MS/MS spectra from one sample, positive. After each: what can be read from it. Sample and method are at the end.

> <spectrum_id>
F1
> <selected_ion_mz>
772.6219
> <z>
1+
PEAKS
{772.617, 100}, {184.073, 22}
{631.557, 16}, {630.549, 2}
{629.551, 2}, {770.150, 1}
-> Level 3: PC O-36:2 | C44H86NO7P | [M+H]+. Retention time: 7.1 min.
Peaks:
- 184.073 C5H15NO4P+
- 629.551 C41H73O4+
- 772.617 precursor

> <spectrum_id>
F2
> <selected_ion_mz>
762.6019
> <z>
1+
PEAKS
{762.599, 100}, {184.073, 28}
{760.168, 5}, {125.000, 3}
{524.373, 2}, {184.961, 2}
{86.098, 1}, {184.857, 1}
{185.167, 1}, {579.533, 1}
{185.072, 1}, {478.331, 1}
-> [M+H]+ of PC 34:0, C42H84NO8P (rule-based lipid annotation). Retention time: 7.0 min.
Peaks:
- 125.000 C2H6O4P+
- 184.073 C5H15NO4P+
- 524.373 C26H55NO7P+
- 762.599 precursor

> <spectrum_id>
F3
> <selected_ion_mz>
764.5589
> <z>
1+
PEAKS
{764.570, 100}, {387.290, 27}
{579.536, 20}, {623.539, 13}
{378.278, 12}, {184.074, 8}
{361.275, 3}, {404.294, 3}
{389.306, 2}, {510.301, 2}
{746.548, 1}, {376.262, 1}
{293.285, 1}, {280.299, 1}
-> Composition C44H79NO7P+; not identified further. Class: Glycerophospholipids. Estimated probability 1.00. Retention time: 6.9 min.
Peaks:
- 184.074 C5H15NO4P+
- 361.275 C23H37O3+
- 387.290 C25H39O3+
- 389.306 C25H41O3+
- 510.301 C27H45NO6P+
- 579.536 C37H71O4+
- 623.539 C42H71O3+
- 746.548 C44H77NO6P+

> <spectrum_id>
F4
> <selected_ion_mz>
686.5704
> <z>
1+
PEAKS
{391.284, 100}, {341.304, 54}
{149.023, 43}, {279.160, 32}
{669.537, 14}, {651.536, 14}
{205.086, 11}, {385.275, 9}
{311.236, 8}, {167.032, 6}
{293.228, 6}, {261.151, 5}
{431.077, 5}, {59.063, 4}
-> Fragments are those of a diacylglycerol. Mass fits DG 18:0_22:6, C43H72O5, as [M+NH4]+. Retention time: 8.0 min.
Peaks:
- 149.023 C8H5O3+
- 205.086 C12H13O3+
- 279.160 C16H23O4+
- 293.228 C22H29+
- 311.236 C22H31O+
- 341.304 C21H41O3+
- 385.275 C25H37O3+
- 391.284 C24H39O4+
- 651.536 C43H71O4+

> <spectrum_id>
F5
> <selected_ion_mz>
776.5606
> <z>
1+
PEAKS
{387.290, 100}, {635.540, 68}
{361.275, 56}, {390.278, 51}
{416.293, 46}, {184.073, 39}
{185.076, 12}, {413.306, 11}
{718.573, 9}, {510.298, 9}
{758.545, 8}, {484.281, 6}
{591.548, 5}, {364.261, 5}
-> Composition C45H79NO7P+; not identified further. Class: Glycerophospholipids. Estimated probability 0.99. Retention time: 6.8 min.
Peaks:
- 184.073 C5H15NO4P+
- 361.275 C23H37O3+
- 387.290 C25H39O3+
- 413.306 C27H41O3+
- 484.281 C25H43NO6P+
- 510.298 C27H45NO6P+
- 635.540 C43H71O3+
- 758.545 C45H77NO6P+

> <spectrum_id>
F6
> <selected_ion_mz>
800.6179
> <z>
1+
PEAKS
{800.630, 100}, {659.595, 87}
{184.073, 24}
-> Composition C45H87NO8P+; not identified further. Class: Glycerophospholipids. Estimated probability 1.00. Retention time: 7.9 min.
Peaks:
- 184.073 C5H15NO4P+
- 659.595 C43H79O4+

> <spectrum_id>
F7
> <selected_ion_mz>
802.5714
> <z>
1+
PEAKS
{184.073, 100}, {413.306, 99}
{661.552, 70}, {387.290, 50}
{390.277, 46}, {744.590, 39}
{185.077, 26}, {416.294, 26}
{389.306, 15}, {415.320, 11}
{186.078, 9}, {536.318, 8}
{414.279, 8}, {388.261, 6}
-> Composition C47H81NO7P+; not identified further. Class: Glycerophospholipids. Estimated probability 0.98. Retention time: 6.9 min.
Peaks:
- 184.073 C5H15NO4P+
- 387.290 C25H39O3+
- 389.306 C25H41O3+
- 415.320 C27H43O3+

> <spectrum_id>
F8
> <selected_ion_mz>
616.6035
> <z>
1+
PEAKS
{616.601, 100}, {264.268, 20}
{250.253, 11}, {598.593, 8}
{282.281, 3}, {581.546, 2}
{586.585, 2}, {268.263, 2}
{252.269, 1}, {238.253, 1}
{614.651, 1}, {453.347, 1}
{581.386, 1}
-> Composition C41H78NO2+; not identified further. Class: Sphingolipids. Estimated probability 0.99. Retention time: 8.2 min.
Peaks:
- 250.253 C17H32N+
- 252.269 C17H34N+
- 264.268 C18H34N+
- 268.263 C17H34NO+
- 598.593 C41H76NO+
- 616.601 precursor

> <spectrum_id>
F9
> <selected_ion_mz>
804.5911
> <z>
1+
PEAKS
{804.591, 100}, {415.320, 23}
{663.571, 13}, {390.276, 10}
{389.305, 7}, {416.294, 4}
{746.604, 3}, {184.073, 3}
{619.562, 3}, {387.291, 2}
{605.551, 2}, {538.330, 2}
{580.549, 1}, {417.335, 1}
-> Composition C47H83NO7P+; not identified further. Class: Glycerophospholipids. Estimated probability 0.97. Retention time: 7.2 min.
Peaks:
- 184.073 C5H15NO4P+
- 387.291 C25H39O3+
- 389.305 C25H41O3+
- 415.320 C27H43O3+
- 417.335 C27H45O3+
- 538.330 C29H49NO6P+
- 580.549 C40H70NO+
- 605.551 C39H73O4+
- 663.571 C45H75O3+
- 804.591 precursor

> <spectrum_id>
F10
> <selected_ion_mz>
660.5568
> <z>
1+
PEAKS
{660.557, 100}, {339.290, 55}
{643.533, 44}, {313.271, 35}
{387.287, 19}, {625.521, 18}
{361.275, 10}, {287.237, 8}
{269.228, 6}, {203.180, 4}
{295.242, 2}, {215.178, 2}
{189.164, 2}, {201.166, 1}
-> Lipid: DG 38:5 (C41H70O5, [M+NH4]+). Only the total of carbons and double bonds is known. Retention time: 7.6 min.
Peaks:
- 203.180 C15H23+
- 269.228 C20H29+
- 287.237 C20H31O+
- 339.290 C21H39O3+
- 361.275 C23H37O3+
- 387.287 C25H39O3+
- 625.521 C41H69O4+
- 643.533 C41H71O5+
- 660.557 precursor

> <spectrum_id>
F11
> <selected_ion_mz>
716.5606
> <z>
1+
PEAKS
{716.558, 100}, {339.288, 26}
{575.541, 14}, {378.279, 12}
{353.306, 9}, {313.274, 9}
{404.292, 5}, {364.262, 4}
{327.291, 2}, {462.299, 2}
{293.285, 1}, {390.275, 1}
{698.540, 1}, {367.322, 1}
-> Ion C40H79NO7P+, likely [M+H]+ of C40H78NO7P; structure open. Class: Glycerophospholipids. Estimated probability 0.99. Retention time: 7.3 min.
Peaks:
- 293.285 C20H37O+
- 313.274 C19H37O3+
- 327.291 C20H39O3+
- 339.288 C21H39O3+
- 353.306 C22H41O3+
- 367.322 C23H43O3+
- 390.275 C20H41NO4P+
- 404.292 C21H43NO4P+
- 462.299 C23H45NO6P+
- 575.541 C38H71O3+
- 716.558 precursor

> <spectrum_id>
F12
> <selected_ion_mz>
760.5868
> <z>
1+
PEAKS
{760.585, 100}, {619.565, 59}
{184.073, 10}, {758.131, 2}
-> Composition C42H83NO8P+; not identified further. Estimated probability 0.98. Retention time: 7.6 min.
Peaks:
- 184.073 C5H15NO4P+
- 619.565 C40H75O4+
- 760.585 precursor

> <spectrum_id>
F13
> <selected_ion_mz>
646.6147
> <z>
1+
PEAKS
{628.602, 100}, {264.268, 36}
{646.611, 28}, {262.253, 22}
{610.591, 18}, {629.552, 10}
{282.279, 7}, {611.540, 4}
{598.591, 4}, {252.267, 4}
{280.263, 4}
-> Lipid: Cer 42:3;O2 (C42H79NO3, [M+H]+). Only the total of carbons and double bonds is known. Retention time: 8.1 min.
Peaks:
- 262.253 C18H32N+
- 264.268 C18H34N+
- 282.279 C18H36NO+
- 610.591 C42H76NO+
- 628.602 C42H78NO2+
- 646.611 precursor

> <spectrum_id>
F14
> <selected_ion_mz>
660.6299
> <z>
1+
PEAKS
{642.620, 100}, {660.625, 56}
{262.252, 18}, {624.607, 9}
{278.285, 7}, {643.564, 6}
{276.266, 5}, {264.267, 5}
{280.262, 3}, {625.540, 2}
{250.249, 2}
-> Ion C43H82NO3+, likely [M+H]+ of C43H81NO3; structure open. Class: Sphingolipids. Estimated probability 0.96. Retention time: 8.3 min.
Peaks:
- 262.252 C18H32N+
- 264.267 C18H34N+
- 278.285 C19H36N+
- 624.607 C43H78NO+
- 642.620 C43H80NO2+
- 660.625 precursor

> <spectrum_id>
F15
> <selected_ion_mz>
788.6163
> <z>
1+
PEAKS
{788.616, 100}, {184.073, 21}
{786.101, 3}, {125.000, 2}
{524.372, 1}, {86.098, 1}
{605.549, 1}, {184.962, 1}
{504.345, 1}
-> PC 36:1, C44H86NO8P, [M+H]+; phosphatidylcholine by its class-specific fragments. Only the total of carbons and double bonds is known. Retention time: 7.1 min.
Peaks:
- 125.000 C2H6O4P+
- 184.073 C5H15NO4P+
- 524.372 C26H55NO7P+
- 788.616 precursor

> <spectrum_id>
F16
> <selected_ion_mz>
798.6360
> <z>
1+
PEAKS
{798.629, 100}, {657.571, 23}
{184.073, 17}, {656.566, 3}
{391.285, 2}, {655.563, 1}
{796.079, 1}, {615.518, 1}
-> ether phosphatidylcholine; PC O-38:3; C46H88NO7P; [M+H]+. Only the total of carbons and double bonds is known. Retention time: 7.4 min.
Peaks:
- 184.073 C5H15NO4P+
- 391.285 C24H39O4+
- 655.563 C43H75O4+
- 798.629 precursor

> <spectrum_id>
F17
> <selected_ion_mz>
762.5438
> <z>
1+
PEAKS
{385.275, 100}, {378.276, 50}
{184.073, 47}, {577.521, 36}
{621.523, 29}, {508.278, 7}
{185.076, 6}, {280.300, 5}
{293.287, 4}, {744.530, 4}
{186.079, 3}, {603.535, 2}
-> Composition C44H77NO7P+; not identified further. Estimated probability 1.00. Retention time: 6.9 min.
Peaks:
- 184.073 C5H15NO4P+
- 280.300 C19H38N+
- 385.275 C25H37O3+
- 508.278 C27H43NO6P+
- 621.523 C42H69O3+

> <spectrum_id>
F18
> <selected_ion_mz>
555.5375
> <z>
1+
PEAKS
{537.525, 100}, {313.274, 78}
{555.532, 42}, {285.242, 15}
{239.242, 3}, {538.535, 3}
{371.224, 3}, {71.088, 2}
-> Composition C35H71O4+; not identified further. Class: Glycerolipids. Estimated probability 1.00. Retention time: 8.4 min.
Peaks:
- 285.242 C17H33O3+
- 313.274 C19H37O3+
- 537.525 C35H69O3+
- 555.532 precursor

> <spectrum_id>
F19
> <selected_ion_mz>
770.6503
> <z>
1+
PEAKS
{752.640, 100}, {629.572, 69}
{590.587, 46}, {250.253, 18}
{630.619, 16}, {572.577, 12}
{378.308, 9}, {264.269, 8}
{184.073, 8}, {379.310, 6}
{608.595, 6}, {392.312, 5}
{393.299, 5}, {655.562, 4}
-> Ion C45H88NO8+, likely [M+H]+ of C45H87NO8; structure open. Class: Sphingolipids. Estimated probability 0.93. Retention time: 7.7 min.
Peaks:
- 250.253 C17H32N+
- 264.269 C18H34N+
- 393.299 C24H41O4+
- 572.577 C39H74NO+
- 590.587 C39H76NO2+
- 608.595 C39H78NO3+
- 629.572 C38H77O6+
- 630.619 C42H80NO2+
- 655.562 C43H75O4+
- 752.640 C45H86NO7+

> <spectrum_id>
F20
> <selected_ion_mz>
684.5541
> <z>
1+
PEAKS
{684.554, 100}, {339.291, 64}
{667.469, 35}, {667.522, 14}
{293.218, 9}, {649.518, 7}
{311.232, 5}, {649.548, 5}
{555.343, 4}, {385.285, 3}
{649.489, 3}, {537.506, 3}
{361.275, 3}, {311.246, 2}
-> Ion C43H74NO5+, likely [M+NH4]+ of C43H70O5; structure open. Class: Glycerolipids. Estimated probability 0.95. Retention time: 7.5 min.
Peaks:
- 339.291 C21H39O3+
- 537.506 C38H65O+
- 649.518 C43H69O4+
- 684.554 precursor

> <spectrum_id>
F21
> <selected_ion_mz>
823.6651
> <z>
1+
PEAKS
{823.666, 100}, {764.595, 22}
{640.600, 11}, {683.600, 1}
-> Ion C46H93N2NaO6P+, likely [M+Na]+ of C46H93N2O6P; structure open. Class: Sphingolipids. Estimated probability 0.99. Retention time: 7.9 min.
Peaks:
- 764.595 C43H84NNaO6P+
- 823.666 precursor

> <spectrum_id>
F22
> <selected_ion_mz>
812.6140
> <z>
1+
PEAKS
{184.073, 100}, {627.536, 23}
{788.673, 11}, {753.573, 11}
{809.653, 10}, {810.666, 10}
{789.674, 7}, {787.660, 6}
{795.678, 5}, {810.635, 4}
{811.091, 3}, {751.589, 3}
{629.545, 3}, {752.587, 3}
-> phosphatidylcholine; PC 38:3; C46H86NO8P; [M+H]+. Sum composition; the individual chains are not resolved. Retention time: 7.6 min.
Peaks:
- 184.073 C5H15NO4P+
- 627.536 C41H71O4+
- 753.573 C44H82O7P+

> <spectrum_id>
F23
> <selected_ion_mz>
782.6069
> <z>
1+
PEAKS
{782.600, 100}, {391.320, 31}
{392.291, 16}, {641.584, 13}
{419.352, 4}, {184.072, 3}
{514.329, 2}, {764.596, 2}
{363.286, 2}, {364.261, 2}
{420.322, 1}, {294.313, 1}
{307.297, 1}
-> Composition C45H85NO7P+; not identified further. Class: Glycerophospholipids. Estimated probability 0.99. Retention time: 7.9 min.
Peaks:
- 184.072 C5H15NO4P+
- 391.320 C25H43O3+
- 392.291 C20H43NO4P+
- 419.352 C27H47O3+
- 420.322 C22H47NO4P+
- 514.329 C27H49NO6P+
- 641.584 C43H77O3+
- 764.596 C45H83NO6P+
- 782.600 precursor

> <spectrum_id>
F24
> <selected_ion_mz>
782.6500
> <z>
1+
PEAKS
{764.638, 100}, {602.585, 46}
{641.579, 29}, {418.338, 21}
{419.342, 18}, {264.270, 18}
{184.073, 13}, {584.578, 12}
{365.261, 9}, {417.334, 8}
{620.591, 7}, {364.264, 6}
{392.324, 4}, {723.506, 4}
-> Ion C46H88NO8+, likely [M+H]+ of C46H87NO8; structure open. Estimated probability 0.94. Retention time: 7.4 min.
Peaks:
- 264.270 C18H34N+
- 364.264 C25H34NO+
- 417.334 C27H45O3+
- 584.578 C40H74NO+
- 602.585 C40H76NO2+
- 764.638 C46H86NO7+

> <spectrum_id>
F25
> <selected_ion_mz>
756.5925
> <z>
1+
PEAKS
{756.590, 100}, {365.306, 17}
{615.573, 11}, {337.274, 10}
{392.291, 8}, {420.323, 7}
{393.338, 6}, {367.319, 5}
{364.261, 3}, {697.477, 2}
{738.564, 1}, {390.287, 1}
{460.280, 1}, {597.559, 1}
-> [M+H]+ of PE O-38:3, C43H82NO7P. Estimated probability 0.95. Retention time: 7.8 min.
Peaks:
- 337.274 C21H37O3+
- 365.306 C23H41O3+
- 367.319 C23H43O3+
- 392.291 C20H43NO4P+
- 420.323 C22H47NO4P+
- 460.280 C23H43NO6P+
- 597.559 C41H73O2+
- 615.573 C41H75O3+
- 756.590 precursor

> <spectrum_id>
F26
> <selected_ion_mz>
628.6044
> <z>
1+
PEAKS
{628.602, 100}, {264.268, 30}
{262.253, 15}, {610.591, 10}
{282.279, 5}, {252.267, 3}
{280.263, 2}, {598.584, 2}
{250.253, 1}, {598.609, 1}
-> Composition C42H78NO2+; not identified further. Estimated probability 0.99. Retention time: 8.1 min.
Peaks:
- 252.267 C17H34N+
- 262.253 C18H32N+
- 264.268 C18H34N+
- 280.263 C18H34NO+
- 282.279 C18H36NO+
- 610.591 C42H76NO+
- 628.602 precursor

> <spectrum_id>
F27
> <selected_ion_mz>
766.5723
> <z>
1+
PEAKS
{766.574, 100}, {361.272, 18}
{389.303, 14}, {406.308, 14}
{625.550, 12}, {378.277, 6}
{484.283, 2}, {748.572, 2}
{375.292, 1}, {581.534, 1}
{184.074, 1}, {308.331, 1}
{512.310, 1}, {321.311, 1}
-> Composition C44H81NO7P+; not identified further. Class: Glycerophospholipids. Estimated probability 0.98. Retention time: 7.4 min.
Peaks:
- 184.074 C5H15NO4P+
- 308.331 C21H42N+
- 361.272 C23H37O3+
- 389.303 C25H41O3+
- 484.283 C25H43NO6P+
- 512.310 C27H47NO6P+
- 766.574 precursor

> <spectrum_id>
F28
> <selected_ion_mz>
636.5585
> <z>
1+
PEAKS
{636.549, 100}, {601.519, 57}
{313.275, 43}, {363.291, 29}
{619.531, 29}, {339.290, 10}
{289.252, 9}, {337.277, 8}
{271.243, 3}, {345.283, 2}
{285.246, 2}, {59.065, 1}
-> diacylglycerol; DG 16:0_20:3; C39H70O5; [M+NH4]+. Double-bond positions are not determined. Retention time: 7.7 min.
Peaks:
- 271.243 C20H31+
- 289.252 C20H33O+
- 313.275 C19H37O3+
- 339.290 C21H39O3+
- 363.291 C23H39O3+
- 601.519 C39H69O4+
- 619.531 C39H71O5+
- 636.549 precursor

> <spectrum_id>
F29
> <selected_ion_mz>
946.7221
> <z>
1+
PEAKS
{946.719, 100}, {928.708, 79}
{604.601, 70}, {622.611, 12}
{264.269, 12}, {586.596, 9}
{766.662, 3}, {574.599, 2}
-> Ion C52H100NO13+, likely [M+H]+ of C52H99NO13; structure open. Class: Sphingolipids. Estimated probability 1.00. Retention time: 7.6 min.
Peaks:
- 264.269 C18H34N+
- 586.596 C40H76NO+
- 604.601 C40H78NO2+
- 622.611 C40H80NO3+
- 928.708 C52H98NO12+
- 946.719 precursor

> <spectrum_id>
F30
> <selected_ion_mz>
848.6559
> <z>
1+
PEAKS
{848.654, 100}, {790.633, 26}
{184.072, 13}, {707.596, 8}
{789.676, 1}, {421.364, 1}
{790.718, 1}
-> [M+H]+ of PC O-42:6, C50H90NO7P (rule-based lipid annotation). Retention time: 7.6 min.
Peaks:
- 184.072 C5H15NO4P+
- 848.654 precursor

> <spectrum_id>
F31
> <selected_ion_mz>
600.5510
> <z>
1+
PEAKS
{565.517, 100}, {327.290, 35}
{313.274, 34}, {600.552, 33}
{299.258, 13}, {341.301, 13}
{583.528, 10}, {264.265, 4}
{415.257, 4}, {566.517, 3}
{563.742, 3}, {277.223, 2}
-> Best ion formula, uncertain: C36H74NO5+. Retention time: 8.1 min.
Peaks:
- 299.258 C18H35O3+
- 313.274 C19H37O3+
- 327.290 C20H39O3+
- 565.517 C36H69O4+
- 583.528 C36H71O5+
- 600.552 precursor

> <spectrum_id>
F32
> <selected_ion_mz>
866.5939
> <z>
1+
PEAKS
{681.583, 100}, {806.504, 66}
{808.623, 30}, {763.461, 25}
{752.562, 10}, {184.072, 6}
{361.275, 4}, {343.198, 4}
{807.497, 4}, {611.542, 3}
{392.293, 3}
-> Fragments are those of a phosphatidylserine. Mass fits PS 42:5, C48H84NO10P, as [M+H]+. Retention time: 6.9 min.
Peaks:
- 361.275 C23H37O3+

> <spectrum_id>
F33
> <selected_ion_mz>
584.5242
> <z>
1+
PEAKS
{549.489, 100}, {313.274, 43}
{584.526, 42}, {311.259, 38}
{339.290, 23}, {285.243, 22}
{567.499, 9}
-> Level 3: DG 32:1 | C35H66O5 | [M+NH4]+. Retention time: 7.4 min.
Peaks:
- 285.243 C17H33O3+
- 311.259 C19H35O3+
- 313.274 C19H37O3+
- 339.290 C21H39O3+
- 549.489 C35H65O4+
- 567.499 C35H67O5+
- 584.526 precursor

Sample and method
Source: Mus musculus
Method: QTOF positive mode
Genotype: RAGE knockout
Material: macrophages
Project: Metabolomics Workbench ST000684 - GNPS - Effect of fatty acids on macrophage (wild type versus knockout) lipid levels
